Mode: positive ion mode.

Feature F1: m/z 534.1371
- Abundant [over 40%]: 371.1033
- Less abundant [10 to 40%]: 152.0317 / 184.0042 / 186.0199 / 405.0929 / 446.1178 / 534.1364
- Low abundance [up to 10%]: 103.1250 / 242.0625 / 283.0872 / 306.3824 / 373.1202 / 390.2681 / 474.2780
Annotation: Ion C22H29N3NaO7S2+, likely [M+Na]+ of C22H29N3O7S2; structure open. Class: Carboxylic acids and derivatives. Estimated probability 0.91. Eluted at 38.0 min.
Assigned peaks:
373.1202 C17H22N2NaO4S+
405.0929 C17H22N2NaO4S2+
534.1364 C22H29N3NaO7S2+ (precursor)

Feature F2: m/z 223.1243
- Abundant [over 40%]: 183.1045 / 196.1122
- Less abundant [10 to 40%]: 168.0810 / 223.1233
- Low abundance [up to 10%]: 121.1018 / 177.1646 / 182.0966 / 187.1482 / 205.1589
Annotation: Ion C15H15N2+, likely [M+H]+ of C15H14N2; structure open. Estimated probability 0.97. Eluted at 38.0 min.
Assigned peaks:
168.0810 C12H10N+ loss of C3H5N
182.0966 C13H12N+ loss of C2H3N
183.1045 C13H13N+•
196.1122 C14H14N+ loss of HCN
223.1233 C15H15N2+ (precursor)

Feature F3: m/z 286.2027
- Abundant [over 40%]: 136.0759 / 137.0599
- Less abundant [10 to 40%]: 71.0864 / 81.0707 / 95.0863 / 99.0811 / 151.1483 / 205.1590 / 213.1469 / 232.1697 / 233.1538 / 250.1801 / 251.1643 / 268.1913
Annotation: Composition C15H28NO4+; not identified further. Estimated probability 1.00. Eluted at 38.0 min.
Assigned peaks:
71.0864 C5H11+
81.0707 C6H9+
95.0863 C7H11+
99.0811 C6H11O+
136.0759 C8H10NO+
137.0599 C8H9O2+
151.1483 C11H19+
205.1590 C14H21O+ loss of CH7NO3
232.1697 C15H22NO+ loss of 3 H2O
233.1538 C15H21O2+ loss of 2 H2O + NH3
250.1801 C15H24NO2+ loss of 2 H2O
251.1643 C15H23O3+ loss of H2O + NH3
268.1913 C15H26NO3+ loss of H2O

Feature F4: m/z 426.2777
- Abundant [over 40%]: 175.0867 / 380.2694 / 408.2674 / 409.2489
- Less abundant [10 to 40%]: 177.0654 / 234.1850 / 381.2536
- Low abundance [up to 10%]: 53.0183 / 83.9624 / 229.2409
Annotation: Composition C25H36N3O3+; not identified further. Estimated probability 1.00. Eluted at 38.0 min.
Assigned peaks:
175.0867 C10H11N2O+
177.0654 C9H9N2O2+
234.1850 C15H24NO+
380.2694 C24H34N3O+ loss of CH2O2
381.2536 C24H33N2O2+ loss of CH3NO
408.2674 C25H34N3O2+ loss of H2O
409.2489 C25H33N2O3+ loss of NH3

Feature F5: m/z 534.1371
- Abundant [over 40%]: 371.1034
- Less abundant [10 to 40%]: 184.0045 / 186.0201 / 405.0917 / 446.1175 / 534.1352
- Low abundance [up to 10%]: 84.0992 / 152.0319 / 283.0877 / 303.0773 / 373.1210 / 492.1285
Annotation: Ion C22H29N3NaO7S2+, likely [M+Na]+ of C22H29N3O7S2; structure open. Estimated probability 0.91. Eluted at 38.0 min.
Assigned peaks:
405.0917 C17H22N2NaO4S2+
534.1352 C22H29N3NaO7S2+ (precursor)

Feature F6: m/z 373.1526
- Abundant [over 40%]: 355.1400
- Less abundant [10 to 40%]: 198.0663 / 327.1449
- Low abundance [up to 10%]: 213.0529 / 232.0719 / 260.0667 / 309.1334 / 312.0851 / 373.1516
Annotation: Ion C18H21N4O5+, likely [M+H]+ of C18H20N4O5; structure open. Class: Carboxylic acids and derivatives. Estimated probability 0.94. Eluted at 38.0 min.
Assigned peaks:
198.0663 C11H8N3O+
232.0719 C11H10N3O3+
260.0667 C12H10N3O4+
327.1449 C17H19N4O3+ loss of CH2O2
355.1400 C18H19N4O4+ loss of H2O
373.1516 C18H21N4O5+ (precursor)

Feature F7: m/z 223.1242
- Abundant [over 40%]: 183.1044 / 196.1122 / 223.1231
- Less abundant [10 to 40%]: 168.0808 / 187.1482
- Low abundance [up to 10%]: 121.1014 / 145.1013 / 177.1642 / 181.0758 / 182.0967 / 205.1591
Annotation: Ion C15H15N2+, likely [M+H]+ of C15H14N2; structure open. Estimated probability 0.97. Eluted at 38.1 min.
Assigned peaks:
168.0808 C12H10N+ loss of C3H5N
182.0967 C13H12N+ loss of C2H3N
183.1044 C13H13N+•
196.1122 C14H14N+ loss of HCN
223.1231 C15H15N2+ (precursor)

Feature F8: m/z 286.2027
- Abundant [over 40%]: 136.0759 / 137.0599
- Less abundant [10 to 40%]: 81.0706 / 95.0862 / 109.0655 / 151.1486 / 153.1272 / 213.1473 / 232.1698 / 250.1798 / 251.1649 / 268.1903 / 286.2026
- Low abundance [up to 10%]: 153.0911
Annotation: Composition C15H28NO4+; not identified further. Estimated probability 1.00. Eluted at 38.0 min.
Assigned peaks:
81.0706 C6H9+
95.0862 C7H11+
109.0655 C7H9O+
136.0759 C8H10NO+
137.0599 C8H9O2+
151.1486 C11H19+
153.0911 C9H13O2+
153.1272 C10H17O+
232.1698 C15H22NO+ loss of 3 H2O
250.1798 C15H24NO2+ loss of 2 H2O
251.1649 C15H23O3+ loss of H2O + NH3
268.1903 C15H26NO3+ loss of H2O
286.2026 C15H28NO4+ (precursor)

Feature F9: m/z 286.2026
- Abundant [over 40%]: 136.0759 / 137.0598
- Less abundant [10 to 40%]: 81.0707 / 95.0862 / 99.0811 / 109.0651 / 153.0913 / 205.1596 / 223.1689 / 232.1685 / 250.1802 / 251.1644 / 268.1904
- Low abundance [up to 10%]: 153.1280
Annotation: Composition C15H28NO4+; not identified further. Estimated probability 1.00. Eluted at 38.1 min.
Assigned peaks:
81.0707 C6H9+
95.0862 C7H11+
99.0811 C6H11O+
109.0651 C7H9O+
136.0759 C8H10NO+
137.0598 C8H9O2+
153.0913 C9H13O2+
153.1280 C10H17O+
205.1596 C14H21O+ loss of CH7NO3
223.1689 C14H23O2+ loss of CH5NO2
250.1802 C15H24NO2+ loss of 2 H2O
251.1644 C15H23O3+ loss of H2O + NH3
268.1904 C15H26NO3+ loss of H2O

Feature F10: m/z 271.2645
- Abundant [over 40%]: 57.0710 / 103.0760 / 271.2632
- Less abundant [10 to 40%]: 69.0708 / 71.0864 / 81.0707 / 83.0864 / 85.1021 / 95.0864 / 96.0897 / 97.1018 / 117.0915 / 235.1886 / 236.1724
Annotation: Ion C17H35O2+, likely [M+H]+ of C17H34O2; structure open. Class: Fatty Acyls. Estimated probability 0.96. Eluted at 38.0 min.
Possible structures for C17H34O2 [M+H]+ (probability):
Methyl hexadecanoate, CCCCCCCCCCCCCCCC(=O)OC: 0.37
other: 0.63
Assigned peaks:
57.0710 C4H9+
69.0708 C5H9+
71.0864 C5H11+
81.0707 C6H9+
83.0864 C6H11+
85.1021 C6H13+
95.0864 C7H11+
97.1018 C7H13+
103.0760 C5H11O2+
117.0915 C6H13O2+
271.2632 C17H35O2+ (precursor)

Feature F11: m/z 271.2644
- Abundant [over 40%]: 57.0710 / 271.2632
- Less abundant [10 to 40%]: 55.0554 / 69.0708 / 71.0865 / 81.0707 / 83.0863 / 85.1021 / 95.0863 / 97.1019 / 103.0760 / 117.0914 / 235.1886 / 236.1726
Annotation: Ion C17H35O2+, likely [M+H]+ of C17H34O2; structure open. Class: Fatty Acyls. Estimated probability 0.95. Eluted at 38.1 min.
Possible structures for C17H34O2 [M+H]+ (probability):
Methyl hexadecanoate, CCCCCCCCCCCCCCCC(=O)OC: 0.37
other: 0.63
Assigned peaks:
57.0710 C4H9+
69.0708 C5H9+
71.0865 C5H11+
81.0707 C6H9+
83.0863 C6H11+
85.1021 C6H13+
95.0863 C7H11+
97.1019 C7H13+
103.0760 C5H11O2+
117.0914 C6H13O2+
271.2632 C17H35O2+ (precursor)

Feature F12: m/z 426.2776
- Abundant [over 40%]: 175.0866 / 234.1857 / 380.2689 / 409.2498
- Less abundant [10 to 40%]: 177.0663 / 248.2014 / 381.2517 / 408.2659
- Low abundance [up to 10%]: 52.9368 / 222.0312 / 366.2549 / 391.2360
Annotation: Composition C25H36N3O3+; not identified further. Estimated probability 1.00. Eluted at 38.1 min.
Assigned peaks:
175.0866 C10H11N2O+
177.0663 C9H9N2O2+
234.1857 C15H24NO+
248.2014 C16H26NO+
366.2549 C23H32N3O+ loss of C2H4O2
380.2689 C24H34N3O+ loss of CH2O2
408.2659 C25H34N3O2+ loss of H2O
409.2498 C25H33N2O3+ loss of NH3

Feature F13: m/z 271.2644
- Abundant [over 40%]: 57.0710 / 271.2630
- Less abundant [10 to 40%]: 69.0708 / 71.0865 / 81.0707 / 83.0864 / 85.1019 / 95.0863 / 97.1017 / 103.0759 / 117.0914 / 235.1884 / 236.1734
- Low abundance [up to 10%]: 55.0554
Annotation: Ion C17H35O2+, likely [M+H]+ of C17H34O2; structure open. Estimated probability 0.96. Eluted at 38.1 min.
Possible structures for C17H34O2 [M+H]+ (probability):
Methyl hexadecanoate, CCCCCCCCCCCCCCCC(=O)OC: 0.37
other: 0.63
Assigned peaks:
55.0554 C4H7+
57.0710 C4H9+
69.0708 C5H9+
71.0865 C5H11+
81.0707 C6H9+
83.0864 C6H11+
85.1019 C6H13+
95.0863 C7H11+
97.1017 C7H13+
103.0759 C5H11O2+
117.0914 C6H13O2+
271.2630 C17H35O2+ (precursor)

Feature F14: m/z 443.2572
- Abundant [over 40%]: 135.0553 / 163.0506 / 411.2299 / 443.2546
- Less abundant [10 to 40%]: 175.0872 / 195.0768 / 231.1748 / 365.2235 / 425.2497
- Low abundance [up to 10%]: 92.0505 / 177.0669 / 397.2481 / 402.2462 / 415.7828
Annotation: Ion C25H35N2O5+, likely [M+H]+ of C25H34N2O5; structure open. Estimated probability 0.84. Eluted at 38.0 min.
Assigned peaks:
92.0505 C6H6N+
135.0553 C7H7N2O+
163.0506 C8H7N2O2+
175.0872 C10H11N2O+
177.0669 C9H9N2O2+
195.0768 C9H11N2O3+
231.1748 C16H23O+
365.2235 C23H29N2O2+ loss of C2H6O3
397.2481 C24H33N2O3+ loss of CH2O2
411.2299 C24H31N2O4+ loss of CH4O
443.2546 C25H35N2O5+ (precursor)

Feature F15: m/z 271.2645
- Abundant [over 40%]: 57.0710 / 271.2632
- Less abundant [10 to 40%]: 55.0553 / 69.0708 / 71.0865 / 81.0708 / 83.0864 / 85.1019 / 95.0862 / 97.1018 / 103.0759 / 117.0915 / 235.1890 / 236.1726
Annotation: Ion C17H35O2+, likely [M+H]+ of C17H34O2; structure open. Estimated probability 0.97. Eluted at 38.0 min.
Possible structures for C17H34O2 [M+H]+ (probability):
Methyl hexadecanoate, CCCCCCCCCCCCCCCC(=O)OC: 0.37
other: 0.63
Assigned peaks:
55.0553 C4H7+
57.0710 C4H9+
69.0708 C5H9+
71.0865 C5H11+
81.0708 C6H9+
83.0864 C6H11+
85.1019 C6H13+
95.0862 C7H11+
97.1018 C7H13+
103.0759 C5H11O2+
117.0915 C6H13O2+
271.2632 C17H35O2+ (precursor)

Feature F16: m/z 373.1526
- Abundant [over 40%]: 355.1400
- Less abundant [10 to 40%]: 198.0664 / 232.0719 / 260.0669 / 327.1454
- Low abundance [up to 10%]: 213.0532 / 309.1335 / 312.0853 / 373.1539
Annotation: Ion C18H21N4O5+, likely [M+H]+ of C18H20N4O5; structure open. Estimated probability 0.94. Eluted at 38.0 min.
Assigned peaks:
198.0664 C11H8N3O+
232.0719 C11H10N3O3+
260.0669 C12H10N3O4+
327.1454 C17H19N4O3+ loss of CH2O2
355.1400 C18H19N4O4+ loss of H2O
373.1539 C18H21N4O5+ (precursor)

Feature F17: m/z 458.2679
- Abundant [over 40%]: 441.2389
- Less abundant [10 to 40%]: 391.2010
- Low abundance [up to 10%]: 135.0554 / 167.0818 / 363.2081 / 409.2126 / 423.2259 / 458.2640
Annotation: Composition C25H36N3O5+; not identified further. Estimated probability 0.99. Eluted at 38.0 min.
Assigned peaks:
135.0554 C7H7N2O+
363.2081 C23H27N2O2+ loss of C2H9NO3
391.2010 C24H27N2O3+ loss of CH9NO2
409.2126 C24H29N2O4+ loss of CH7NO
441.2389 C25H33N2O5+ loss of NH3
458.2640 C25H36N3O5+ (precursor)

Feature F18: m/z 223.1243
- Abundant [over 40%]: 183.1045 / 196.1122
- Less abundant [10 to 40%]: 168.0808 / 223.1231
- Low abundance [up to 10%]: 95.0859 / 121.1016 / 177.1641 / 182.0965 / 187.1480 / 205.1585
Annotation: Ion C15H15N2+, likely [M+H]+ of C15H14N2; structure open. Estimated probability 0.97. Eluted at 38.0 min.
Assigned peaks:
168.0808 C12H10N+ loss of C3H5N
182.0965 C13H12N+ loss of C2H3N
183.1045 C13H13N+•
196.1122 C14H14N+ loss of HCN
223.1231 C15H15N2+ (precursor)

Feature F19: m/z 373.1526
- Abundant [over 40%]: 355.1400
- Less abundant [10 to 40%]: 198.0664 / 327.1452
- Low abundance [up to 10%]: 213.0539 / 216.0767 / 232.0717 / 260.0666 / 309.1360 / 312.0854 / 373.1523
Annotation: Ion C18H21N4O5+, likely [M+H]+ of C18H20N4O5; structure open. Estimated probability 0.94. Eluted at 38.1 min.
Assigned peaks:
198.0664 C11H8N3O+
232.0717 C11H10N3O3+
260.0666 C12H10N3O4+
327.1452 C17H19N4O3+ loss of CH2O2
355.1400 C18H19N4O4+ loss of H2O
373.1523 C18H21N4O5+ (precursor)

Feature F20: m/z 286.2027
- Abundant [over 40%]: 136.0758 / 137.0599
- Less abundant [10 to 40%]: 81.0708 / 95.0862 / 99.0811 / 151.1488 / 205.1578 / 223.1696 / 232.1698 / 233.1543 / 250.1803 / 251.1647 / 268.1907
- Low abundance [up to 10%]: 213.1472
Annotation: Composition C15H28NO4+; not identified further. Estimated probability 1.00. Eluted at 38.0 min.
Assigned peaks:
81.0708 C6H9+
95.0862 C7H11+
99.0811 C6H11O+
136.0758 C8H10NO+
137.0599 C8H9O2+
151.1488 C11H19+
223.1696 C14H23O2+ loss of CH5NO2
232.1698 C15H22NO+ loss of 3 H2O
233.1543 C15H21O2+ loss of 2 H2O + NH3
250.1803 C15H24NO2+ loss of 2 H2O
251.1647 C15H23O3+ loss of H2O + NH3
268.1907 C15H26NO3+ loss of H2O

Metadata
Organism or sample type: Streptomyces coelicolor
Acquired on: Diones UltiMate 3000
Study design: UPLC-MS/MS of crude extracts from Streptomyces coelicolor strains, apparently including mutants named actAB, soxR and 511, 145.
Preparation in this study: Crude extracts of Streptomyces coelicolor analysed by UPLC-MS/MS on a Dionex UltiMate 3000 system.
Title: Streptomyces data August 2019
